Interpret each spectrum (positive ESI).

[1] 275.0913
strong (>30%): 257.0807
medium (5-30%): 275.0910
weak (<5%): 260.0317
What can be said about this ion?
Ion formula C15H15O5+; adduct and structure open. (p = 0.99).
Peak formulas, by exact mass: 257.0807 C15H13O4+ (loss of H2O) | 275.0910 C15H15O5+ precursor

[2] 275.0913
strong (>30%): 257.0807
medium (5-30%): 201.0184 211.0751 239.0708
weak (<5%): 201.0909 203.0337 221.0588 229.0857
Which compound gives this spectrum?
C15H15O5+; most likely C15H14O5 as [M+H]+. No structure assigned. (p = 0.98).
Peak formulas, by exact mass: 211.0751 C14H11O2+ (loss of CH2O2 + H2O) | 239.0708 C15H11O3+ (loss of 2 H2O) | 257.0807 C15H13O4+ (loss of H2O)

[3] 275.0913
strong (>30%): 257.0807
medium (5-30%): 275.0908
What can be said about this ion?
Ion formula C15H15O5+; adduct and structure open. (p = 0.98).
Peak formulas, by exact mass: 257.0807 C15H13O4+ (loss of H2O) | 275.0908 C15H15O5+ precursor

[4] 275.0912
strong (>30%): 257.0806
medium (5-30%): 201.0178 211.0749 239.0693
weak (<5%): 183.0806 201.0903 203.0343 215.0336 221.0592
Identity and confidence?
C15H15O5+; most likely C15H14O5 as [M+H]+. No structure assigned. (p = 0.98).
Peak formulas, by exact mass: 211.0749 C14H11O2+ (loss of CH2O2 + H2O) | 215.0336 C12H7O4+ (loss of C3H8O) | 239.0693 C15H11O3+ (loss of 2 H2O) | 257.0806 C15H13O4+ (loss of H2O)

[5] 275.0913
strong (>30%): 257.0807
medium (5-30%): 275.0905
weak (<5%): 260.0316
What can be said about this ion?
Ion formula C15H15O5+; adduct and structure open. (p = 0.98).
Peak formulas, by exact mass: 257.0807 C15H13O4+ (loss of H2O) | 275.0905 C15H15O5+ precursor

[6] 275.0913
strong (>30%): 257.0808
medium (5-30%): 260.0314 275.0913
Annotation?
Ion formula C15H15O5+; adduct and structure open. (p = 0.98).
Peak formulas, by exact mass: 257.0808 C15H13O4+ (loss of H2O) | 275.0913 C15H15O5+ precursor

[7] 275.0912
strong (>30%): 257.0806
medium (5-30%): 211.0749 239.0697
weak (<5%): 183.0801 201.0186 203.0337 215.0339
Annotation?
C15H15O5+; most likely C15H14O5 as [M+H]+. No structure assigned. (p = 0.98).
Peak formulas, by exact mass: 211.0749 C14H11O2+ (loss of CH2O2 + H2O) | 239.0697 C15H11O3+ (loss of 2 H2O) | 257.0806 C15H13O4+ (loss of H2O)

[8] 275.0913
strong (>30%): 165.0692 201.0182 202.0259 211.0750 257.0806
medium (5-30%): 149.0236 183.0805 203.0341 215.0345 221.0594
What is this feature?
C15H15O5+; most likely C15H14O5 as [M+H]+. No structure assigned. (p = 0.97).
Peak formulas, by exact mass: 149.0236 C8H5O3+ | 165.0692 C13H9+ | 183.0805 C13H11O+ (loss of C2H4O4) | 202.0259 C11H6O4+• | 203.0341 C11H7O4+ (loss of C4H8O) | 211.0750 C14H11O2+ (loss of CH2O2 + H2O) | 215.0345 C12H7O4+ (loss of C3H8O) | 221.0594 C15H9O2+ (loss of 3 H2O) | 257.0806 C15H13O4+ (loss of H2O)

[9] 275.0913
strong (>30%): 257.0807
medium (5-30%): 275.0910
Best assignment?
C15H15O5+; most likely C15H14O5 as [M+H]+. No structure assigned. (p = 0.99).
Peak formulas, by exact mass: 257.0807 C15H13O4+ (loss of H2O) | 275.0910 C15H15O5+ precursor

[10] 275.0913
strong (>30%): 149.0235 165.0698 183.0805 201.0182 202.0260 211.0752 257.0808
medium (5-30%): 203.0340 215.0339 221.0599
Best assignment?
C15H15O5+; most likely C15H14O5 as [M+H]+. No structure assigned. (p = 0.97).
Peak formulas, by exact mass: 149.0235 C8H5O3+ | 165.0698 C13H9+ | 183.0805 C13H11O+ (loss of C2H4O4) | 202.0260 C11H6O4+• | 203.0340 C11H7O4+ (loss of C4H8O) | 211.0752 C14H11O2+ (loss of CH2O2 + H2O) | 215.0339 C12H7O4+ (loss of C3H8O) | 221.0599 C15H9O2+ (loss of 3 H2O) | 257.0808 C15H13O4+ (loss of H2O)

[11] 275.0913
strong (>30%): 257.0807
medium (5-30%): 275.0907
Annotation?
C15H15O5+; most likely C15H14O5 as [M+H]+. No structure assigned. (p = 0.99).
Peak formulas, by exact mass: 257.0807 C15H13O4+ (loss of H2O) | 275.0907 C15H15O5+ precursor

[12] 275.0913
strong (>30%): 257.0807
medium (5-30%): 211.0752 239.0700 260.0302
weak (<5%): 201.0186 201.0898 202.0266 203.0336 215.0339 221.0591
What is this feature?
C15H15O5+; most likely C15H14O5 as [M+H]+. No structure assigned. (p = 0.97).
Peak formulas, by exact mass: 211.0752 C14H11O2+ (loss of CH2O2 + H2O) | 239.0700 C15H11O3+ (loss of 2 H2O) | 257.0807 C15H13O4+ (loss of H2O)

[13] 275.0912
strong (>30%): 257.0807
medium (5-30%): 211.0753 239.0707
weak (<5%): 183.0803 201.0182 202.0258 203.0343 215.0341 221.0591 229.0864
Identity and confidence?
C15H15O5+; most likely C15H14O5 as [M+H]+. No structure assigned. (p = 0.98).
Peak formulas, by exact mass: 203.0343 C11H7O4+ (loss of C4H8O) | 211.0753 C14H11O2+ (loss of CH2O2 + H2O) | 239.0707 C15H11O3+ (loss of 2 H2O) | 257.0807 C15H13O4+ (loss of H2O)

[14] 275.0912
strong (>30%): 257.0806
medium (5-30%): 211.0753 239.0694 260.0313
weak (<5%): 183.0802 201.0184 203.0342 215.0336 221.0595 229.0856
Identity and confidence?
C15H15O5+; most likely C15H14O5 as [M+H]+. No structure assigned. (p = 0.97).
Peak formulas, by exact mass: 211.0753 C14H11O2+ (loss of CH2O2 + H2O) | 239.0694 C15H11O3+ (loss of 2 H2O) | 257.0806 C15H13O4+ (loss of H2O)

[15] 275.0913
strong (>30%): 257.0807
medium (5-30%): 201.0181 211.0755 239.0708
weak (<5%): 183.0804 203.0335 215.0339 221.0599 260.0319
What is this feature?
C15H15O5+; most likely C15H14O5 as [M+H]+. No structure assigned. (p = 0.97).
Peak formulas, by exact mass: 203.0335 C11H7O4+ (loss of C4H8O) | 211.0755 C14H11O2+ (loss of CH2O2 + H2O) | 239.0708 C15H11O3+ (loss of 2 H2O) | 257.0807 C15H13O4+ (loss of H2O)

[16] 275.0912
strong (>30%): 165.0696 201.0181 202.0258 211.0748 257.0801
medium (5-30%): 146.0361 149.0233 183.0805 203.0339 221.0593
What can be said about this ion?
C15H15O5+; most likely C15H14O5 as [M+H]+. No structure assigned. (p = 0.97).
Peak formulas, by exact mass: 146.0361 C9H6O2+• | 149.0233 C8H5O3+ | 165.0696 C13H9+ | 183.0805 C13H11O+ (loss of C2H4O4) | 202.0258 C11H6O4+• | 203.0339 C11H7O4+ (loss of C4H8O) | 211.0748 C14H11O2+ (loss of CH2O2 + H2O) | 221.0593 C15H9O2+ (loss of 3 H2O) | 257.0801 C15H13O4+ (loss of H2O)

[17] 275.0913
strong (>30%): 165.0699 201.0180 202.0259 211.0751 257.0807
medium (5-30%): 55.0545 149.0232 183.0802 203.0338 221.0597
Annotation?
C15H15O5+; most likely C15H14O5 as [M+H]+. No structure assigned. (p = 0.97).
Peak formulas, by exact mass: 55.0545 C4H7+ | 149.0232 C8H5O3+ | 165.0699 C13H9+ | 183.0802 C13H11O+ (loss of C2H4O4) | 202.0259 C11H6O4+• | 203.0338 C11H7O4+ (loss of C4H8O) | 211.0751 C14H11O2+ (loss of CH2O2 + H2O) | 221.0597 C15H9O2+ (loss of 3 H2O) | 257.0807 C15H13O4+ (loss of H2O)

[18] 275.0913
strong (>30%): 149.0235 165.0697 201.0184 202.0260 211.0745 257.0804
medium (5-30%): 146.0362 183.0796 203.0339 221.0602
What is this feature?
C15H15O5+; most likely C15H14O5 as [M+H]+. No structure assigned. (p = 0.97).
Peak formulas, by exact mass: 146.0362 C9H6O2+• | 149.0235 C8H5O3+ | 165.0697 C13H9+ | 183.0796 C13H11O+ (loss of C2H4O4) | 202.0260 C11H6O4+• | 203.0339 C11H7O4+ (loss of C4H8O) | 211.0745 C14H11O2+ (loss of CH2O2 + H2O) | 221.0602 C15H9O2+ (loss of 3 H2O) | 257.0804 C15H13O4+ (loss of H2O)

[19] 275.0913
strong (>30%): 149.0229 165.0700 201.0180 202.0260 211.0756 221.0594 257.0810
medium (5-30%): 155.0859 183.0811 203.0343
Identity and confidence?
C15H15O5+; most likely C15H14O5 as [M+H]+. No structure assigned. (p = 0.97).
Peak formulas, by exact mass: 149.0229 C8H5O3+ | 155.0859 C12H11+ | 165.0700 C13H9+ | 183.0811 C13H11O+ (loss of C2H4O4) | 202.0260 C11H6O4+• | 203.0343 C11H7O4+ (loss of C4H8O) | 211.0756 C14H11O2+ (loss of CH2O2 + H2O) | 221.0594 C15H9O2+ (loss of 3 H2O) | 257.0810 C15H13O4+ (loss of H2O)

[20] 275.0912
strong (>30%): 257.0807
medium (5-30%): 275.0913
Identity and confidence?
C15H15O5+; most likely C15H14O5 as [M+H]+. No structure assigned. (p = 0.99).
Peak formulas, by exact mass: 257.0807 C15H13O4+ (loss of H2O) | 275.0913 C15H15O5+ precursor
